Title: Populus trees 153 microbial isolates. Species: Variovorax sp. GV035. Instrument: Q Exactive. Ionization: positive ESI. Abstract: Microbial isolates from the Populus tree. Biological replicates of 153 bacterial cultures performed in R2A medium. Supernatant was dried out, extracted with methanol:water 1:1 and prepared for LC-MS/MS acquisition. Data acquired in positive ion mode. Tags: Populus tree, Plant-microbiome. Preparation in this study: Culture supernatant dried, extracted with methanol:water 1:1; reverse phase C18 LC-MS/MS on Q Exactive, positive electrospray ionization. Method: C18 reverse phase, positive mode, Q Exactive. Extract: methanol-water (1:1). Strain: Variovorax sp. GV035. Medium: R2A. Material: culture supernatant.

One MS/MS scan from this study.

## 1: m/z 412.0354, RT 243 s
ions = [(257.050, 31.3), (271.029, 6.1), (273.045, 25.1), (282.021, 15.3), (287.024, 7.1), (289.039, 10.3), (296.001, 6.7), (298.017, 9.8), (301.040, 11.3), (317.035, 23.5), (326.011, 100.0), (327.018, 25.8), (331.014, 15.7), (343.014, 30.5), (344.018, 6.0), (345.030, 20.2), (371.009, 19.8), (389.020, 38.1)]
Unknown.
